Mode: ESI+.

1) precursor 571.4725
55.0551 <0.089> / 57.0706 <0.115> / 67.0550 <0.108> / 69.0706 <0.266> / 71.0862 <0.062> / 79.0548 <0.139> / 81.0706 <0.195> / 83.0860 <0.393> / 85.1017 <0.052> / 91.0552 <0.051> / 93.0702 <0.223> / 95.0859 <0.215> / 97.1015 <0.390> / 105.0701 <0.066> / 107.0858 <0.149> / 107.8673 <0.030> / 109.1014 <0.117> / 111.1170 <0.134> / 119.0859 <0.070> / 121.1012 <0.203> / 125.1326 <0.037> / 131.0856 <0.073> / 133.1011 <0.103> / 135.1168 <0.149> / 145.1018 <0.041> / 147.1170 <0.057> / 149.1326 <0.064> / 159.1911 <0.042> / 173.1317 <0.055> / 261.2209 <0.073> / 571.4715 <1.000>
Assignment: Composition C37H63O4+; not identified further. (p = 0.99). Observed at 419 s.
Peak assignments: m/z 55.0551 C4H7+; m/z 57.0706 C4H9+; m/z 67.0550 C5H7+; m/z 69.0706 C5H9+; m/z 71.0862 C5H11+; m/z 79.0548 C6H7+; m/z 81.0706 C6H9+; m/z 83.0860 C6H11+; m/z 85.1017 C6H13+; m/z 91.0552 C7H7+; m/z 93.0702 C7H9+; m/z 95.0859 C7H11+; m/z 97.1015 C7H13+; m/z 105.0701 C8H9+; m/z 107.0858 C8H11+; m/z 109.1014 C8H13+; m/z 111.1170 C8H15+; m/z 119.0859 C9H11+; m/z 121.1012 C9H13+; m/z 125.1326 C9H17+; m/z 131.0856 C10H11+; m/z 133.1011 C10H13+; m/z 135.1168 C10H15+; m/z 145.1018 C11H13+; m/z 147.1170 C11H15+; m/z 149.1326 C11H17+; m/z 173.1317 C13H17+; m/z 261.2209 C18H29O+; m/z 571.4715 C37H63O4+ precursor

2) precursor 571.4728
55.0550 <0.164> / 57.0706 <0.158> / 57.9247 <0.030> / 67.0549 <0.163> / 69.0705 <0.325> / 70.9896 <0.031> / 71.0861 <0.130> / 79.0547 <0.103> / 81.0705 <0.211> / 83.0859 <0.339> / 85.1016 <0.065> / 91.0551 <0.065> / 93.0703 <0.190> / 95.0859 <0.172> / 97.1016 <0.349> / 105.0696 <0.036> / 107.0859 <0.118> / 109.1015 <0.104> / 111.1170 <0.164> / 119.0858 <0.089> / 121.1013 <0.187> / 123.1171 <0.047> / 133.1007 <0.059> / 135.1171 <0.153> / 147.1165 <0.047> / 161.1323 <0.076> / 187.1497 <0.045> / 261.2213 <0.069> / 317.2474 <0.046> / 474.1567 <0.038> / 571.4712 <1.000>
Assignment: Composition C37H63O4+; not identified further. (p = 0.99). Observed at 415 s.
Peak assignments: m/z 55.0550 C4H7+; m/z 57.0706 C4H9+; m/z 67.0549 C5H7+; m/z 69.0705 C5H9+; m/z 71.0861 C5H11+; m/z 79.0547 C6H7+; m/z 81.0705 C6H9+; m/z 83.0859 C6H11+; m/z 85.1016 C6H13+; m/z 91.0551 C7H7+; m/z 93.0703 C7H9+; m/z 95.0859 C7H11+; m/z 97.1016 C7H13+; m/z 105.0696 C8H9+; m/z 107.0859 C8H11+; m/z 109.1015 C8H13+; m/z 111.1170 C8H15+; m/z 119.0858 C9H11+; m/z 121.1013 C9H13+; m/z 123.1171 C9H15+; m/z 133.1007 C10H13+; m/z 135.1171 C10H15+; m/z 147.1165 C11H15+; m/z 161.1323 C12H17+; m/z 261.2213 C18H29O+; m/z 317.2474 C21H33O2+; m/z 571.4712 C37H63O4+ precursor

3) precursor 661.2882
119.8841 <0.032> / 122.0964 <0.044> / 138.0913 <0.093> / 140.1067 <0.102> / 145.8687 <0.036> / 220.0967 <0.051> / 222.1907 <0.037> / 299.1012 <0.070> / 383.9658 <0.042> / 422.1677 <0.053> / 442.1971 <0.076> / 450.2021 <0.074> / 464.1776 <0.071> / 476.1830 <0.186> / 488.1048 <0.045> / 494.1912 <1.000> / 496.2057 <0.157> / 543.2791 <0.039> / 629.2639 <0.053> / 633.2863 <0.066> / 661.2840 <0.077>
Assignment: Ion C35H41N4O9+, likely [M+H]+ of C35H40N4O9; structure open. (p = 0.91). Observed at 323 s.
Peak assignments: m/z 122.0964 C8H12N+; m/z 138.0913 C8H12NO+; m/z 140.1067 C8H14NO+; m/z 220.0967 C12H14NO3+; m/z 442.1971 C23H28N3O6+; m/z 450.2021 C25H28N3O5+; m/z 476.1830 C26H26N3O6+; m/z 494.1912 C26H28N3O7+; m/z 496.2057 C26H30N3O7+; m/z 629.2639 C34H37N4O8+ (CH4O lost); m/z 661.2840 C35H41N4O9+ precursor

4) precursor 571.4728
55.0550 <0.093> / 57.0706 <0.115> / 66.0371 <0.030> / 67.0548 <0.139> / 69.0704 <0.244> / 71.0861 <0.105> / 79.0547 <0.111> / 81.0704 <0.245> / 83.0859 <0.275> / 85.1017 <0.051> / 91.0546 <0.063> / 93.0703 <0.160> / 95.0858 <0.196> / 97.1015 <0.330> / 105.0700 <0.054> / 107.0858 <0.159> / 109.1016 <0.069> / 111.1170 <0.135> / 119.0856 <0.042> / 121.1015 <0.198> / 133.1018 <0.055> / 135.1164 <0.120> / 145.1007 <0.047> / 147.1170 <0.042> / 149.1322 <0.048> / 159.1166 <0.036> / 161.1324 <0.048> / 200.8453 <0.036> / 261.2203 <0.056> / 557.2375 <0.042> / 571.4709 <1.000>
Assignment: Composition C37H63O4+; not identified further. (p = 0.99). Observed at 416 s.
Peak assignments: m/z 55.0550 C4H7+; m/z 57.0706 C4H9+; m/z 67.0548 C5H7+; m/z 69.0704 C5H9+; m/z 71.0861 C5H11+; m/z 79.0547 C6H7+; m/z 81.0704 C6H9+; m/z 83.0859 C6H11+; m/z 85.1017 C6H13+; m/z 91.0546 C7H7+; m/z 93.0703 C7H9+; m/z 95.0858 C7H11+; m/z 97.1015 C7H13+; m/z 105.0700 C8H9+; m/z 107.0858 C8H11+; m/z 109.1016 C8H13+; m/z 111.1170 C8H15+; m/z 119.0856 C9H11+; m/z 121.1015 C9H13+; m/z 133.1018 C10H13+; m/z 135.1164 C10H15+; m/z 145.1007 C11H13+; m/z 147.1170 C11H15+; m/z 149.1322 C11H17+; m/z 159.1166 C12H15+; m/z 161.1324 C12H17+; m/z 261.2203 C18H29O+; m/z 571.4709 C37H63O4+ precursor

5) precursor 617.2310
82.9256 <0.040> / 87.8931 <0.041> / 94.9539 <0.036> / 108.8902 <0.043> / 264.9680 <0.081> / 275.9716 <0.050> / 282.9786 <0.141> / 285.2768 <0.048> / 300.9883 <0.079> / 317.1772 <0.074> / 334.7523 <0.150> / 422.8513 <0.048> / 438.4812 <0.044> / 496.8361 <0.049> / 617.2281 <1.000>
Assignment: Unassigned. Observed at 390 s.

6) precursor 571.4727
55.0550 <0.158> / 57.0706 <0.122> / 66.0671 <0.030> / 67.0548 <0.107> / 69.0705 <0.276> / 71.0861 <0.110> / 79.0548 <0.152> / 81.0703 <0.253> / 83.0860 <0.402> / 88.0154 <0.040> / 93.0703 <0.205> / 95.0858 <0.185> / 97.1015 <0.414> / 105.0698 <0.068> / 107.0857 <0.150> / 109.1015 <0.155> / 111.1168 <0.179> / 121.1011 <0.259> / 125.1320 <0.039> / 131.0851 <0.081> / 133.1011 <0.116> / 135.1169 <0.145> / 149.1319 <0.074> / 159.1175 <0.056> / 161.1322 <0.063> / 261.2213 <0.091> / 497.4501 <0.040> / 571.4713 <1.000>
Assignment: Composition C37H63O4+; not identified further. Likely class: Glycerolipids. (p = 0.99). Observed at 418 s.
Peak assignments: m/z 55.0550 C4H7+; m/z 57.0706 C4H9+; m/z 67.0548 C5H7+; m/z 69.0705 C5H9+; m/z 71.0861 C5H11+; m/z 79.0548 C6H7+; m/z 81.0703 C6H9+; m/z 83.0860 C6H11+; m/z 93.0703 C7H9+; m/z 95.0858 C7H11+; m/z 97.1015 C7H13+; m/z 105.0698 C8H9+; m/z 107.0857 C8H11+; m/z 109.1015 C8H13+; m/z 111.1168 C8H15+; m/z 121.1011 C9H13+; m/z 125.1320 C9H17+; m/z 131.0851 C10H11+; m/z 133.1011 C10H13+; m/z 135.1169 C10H15+; m/z 149.1319 C11H17+; m/z 159.1175 C12H15+; m/z 161.1322 C12H17+; m/z 261.2213 C18H29O+; m/z 571.4713 C37H63O4+ precursor

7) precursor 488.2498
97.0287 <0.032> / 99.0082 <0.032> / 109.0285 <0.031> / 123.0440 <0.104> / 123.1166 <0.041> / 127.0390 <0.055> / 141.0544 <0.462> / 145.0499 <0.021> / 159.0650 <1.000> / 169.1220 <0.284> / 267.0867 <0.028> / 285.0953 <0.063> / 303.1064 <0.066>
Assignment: Formula C23H34O10 ([M+NH4]+), rings plus double bonds: 7. No structure assigned. Observed at 367 s.
Peak assignments: m/z 123.0440 C7H7O2+; m/z 123.1166 C9H15+; m/z 127.0390 C6H7O3+; m/z 141.0544 C7H9O3+; m/z 159.0650 C7H11O4+; m/z 169.1220 C10H17O2+; m/z 303.1064 C13H19O8+

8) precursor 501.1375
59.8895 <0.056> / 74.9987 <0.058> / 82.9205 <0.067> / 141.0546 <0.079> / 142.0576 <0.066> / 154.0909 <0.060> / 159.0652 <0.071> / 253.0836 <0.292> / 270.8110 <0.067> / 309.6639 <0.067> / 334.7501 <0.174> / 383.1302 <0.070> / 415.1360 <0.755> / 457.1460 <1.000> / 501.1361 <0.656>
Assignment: Ion C23H26NaO11+, likely [M+Na]+ of C23H26O11; structure open. (p = 0.96). Observed at 351 s.
Peak assignments: m/z 141.0546 C7H9O3+; m/z 159.0652 C7H11O4+; m/z 253.0836 C14H14NaO3+; m/z 415.1360 C20H24NaO8+ (C3H2O3 lost); m/z 457.1460 C22H26NaO9+ (CO2 lost); m/z 501.1361 C23H26NaO11+ precursor

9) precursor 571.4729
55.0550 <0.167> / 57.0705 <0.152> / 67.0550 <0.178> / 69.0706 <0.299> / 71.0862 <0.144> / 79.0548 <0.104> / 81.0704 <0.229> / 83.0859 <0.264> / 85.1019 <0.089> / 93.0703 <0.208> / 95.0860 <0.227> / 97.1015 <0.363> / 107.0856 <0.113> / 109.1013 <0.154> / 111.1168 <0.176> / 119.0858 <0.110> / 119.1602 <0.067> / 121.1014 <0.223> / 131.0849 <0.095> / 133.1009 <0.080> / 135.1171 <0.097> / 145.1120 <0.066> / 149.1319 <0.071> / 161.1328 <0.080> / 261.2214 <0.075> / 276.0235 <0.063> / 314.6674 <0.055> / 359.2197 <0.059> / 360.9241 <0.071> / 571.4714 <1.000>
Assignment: Composition C37H63O4+; not identified further. Likely class: Glycerolipids. (p = 0.99). Observed at 403 s.
Peak assignments: m/z 55.0550 C4H7+; m/z 57.0705 C4H9+; m/z 67.0550 C5H7+; m/z 69.0706 C5H9+; m/z 71.0862 C5H11+; m/z 79.0548 C6H7+; m/z 81.0704 C6H9+; m/z 83.0859 C6H11+; m/z 85.1019 C6H13+; m/z 93.0703 C7H9+; m/z 95.0860 C7H11+; m/z 97.1015 C7H13+; m/z 107.0856 C8H11+; m/z 109.1013 C8H13+; m/z 111.1168 C8H15+; m/z 119.0858 C9H11+; m/z 121.1014 C9H13+; m/z 131.0849 C10H11+; m/z 133.1009 C10H13+; m/z 135.1171 C10H15+; m/z 149.1319 C11H17+; m/z 161.1328 C12H17+; m/z 261.2214 C18H29O+; m/z 571.4714 C37H63O4+ precursor

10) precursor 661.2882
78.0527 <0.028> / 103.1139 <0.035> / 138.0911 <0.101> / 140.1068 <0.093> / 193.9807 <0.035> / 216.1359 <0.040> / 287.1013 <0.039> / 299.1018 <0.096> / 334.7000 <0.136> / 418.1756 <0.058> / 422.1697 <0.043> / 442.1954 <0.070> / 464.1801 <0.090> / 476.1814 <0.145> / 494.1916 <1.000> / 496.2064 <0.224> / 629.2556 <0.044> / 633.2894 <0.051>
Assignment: Ion C35H41N4O9+, likely [M+H]+ of C35H40N4O9; structure open. (p = 0.92). Observed at 322 s.
Peak assignments: m/z 138.0911 C8H12NO+; m/z 140.1068 C8H14NO+; m/z 299.1018 C16H15N2O4+; m/z 418.1756 C24H24N3O4+; m/z 422.1697 C23H24N3O5+; m/z 476.1814 C26H26N3O6+; m/z 494.1916 C26H28N3O7+; m/z 496.2064 C26H30N3O7+; m/z 633.2894 C34H41N4O8+ (CO lost)

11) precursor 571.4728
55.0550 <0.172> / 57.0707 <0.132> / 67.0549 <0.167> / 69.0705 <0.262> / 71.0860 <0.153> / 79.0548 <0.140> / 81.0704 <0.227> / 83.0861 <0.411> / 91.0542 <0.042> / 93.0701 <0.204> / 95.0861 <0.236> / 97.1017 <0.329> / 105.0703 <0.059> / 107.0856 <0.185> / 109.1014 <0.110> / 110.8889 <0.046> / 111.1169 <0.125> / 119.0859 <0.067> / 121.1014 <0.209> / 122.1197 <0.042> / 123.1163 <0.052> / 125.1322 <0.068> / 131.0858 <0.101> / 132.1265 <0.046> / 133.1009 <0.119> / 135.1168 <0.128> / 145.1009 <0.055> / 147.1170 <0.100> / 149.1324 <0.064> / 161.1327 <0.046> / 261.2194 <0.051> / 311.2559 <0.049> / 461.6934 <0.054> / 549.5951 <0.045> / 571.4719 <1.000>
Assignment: Composition C37H63O4+; not identified further. Likely class: Glycerolipids. (p = 0.99). Observed at 414 s.
Peak assignments: m/z 55.0550 C4H7+; m/z 57.0707 C4H9+; m/z 67.0549 C5H7+; m/z 69.0705 C5H9+; m/z 71.0860 C5H11+; m/z 79.0548 C6H7+; m/z 81.0704 C6H9+; m/z 83.0861 C6H11+; m/z 91.0542 C7H7+; m/z 93.0701 C7H9+; m/z 95.0861 C7H11+; m/z 97.1017 C7H13+; m/z 105.0703 C8H9+; m/z 107.0856 C8H11+; m/z 109.1014 C8H13+; m/z 111.1169 C8H15+; m/z 119.0859 C9H11+; m/z 121.1014 C9H13+; m/z 123.1163 C9H15+; m/z 125.1322 C9H17+; m/z 131.0858 C10H11+; m/z 133.1009 C10H13+; m/z 135.1168 C10H15+; m/z 145.1009 C11H13+; m/z 147.1170 C11H15+; m/z 149.1324 C11H17+; m/z 161.1327 C12H17+; m/z 571.4719 C37H63O4+ precursor

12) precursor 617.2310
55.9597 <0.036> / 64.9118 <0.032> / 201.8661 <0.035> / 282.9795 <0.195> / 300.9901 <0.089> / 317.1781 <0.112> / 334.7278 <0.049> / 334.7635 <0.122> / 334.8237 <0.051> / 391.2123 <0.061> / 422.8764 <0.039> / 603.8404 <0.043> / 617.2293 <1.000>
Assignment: No confident match or formula. Observed at 389 s.

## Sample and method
Organism or sample type: Anethum foeniculum
Instrument: Orbitrap Fusion
Setting: botanical garden, adult live plants
Material: stem
Title: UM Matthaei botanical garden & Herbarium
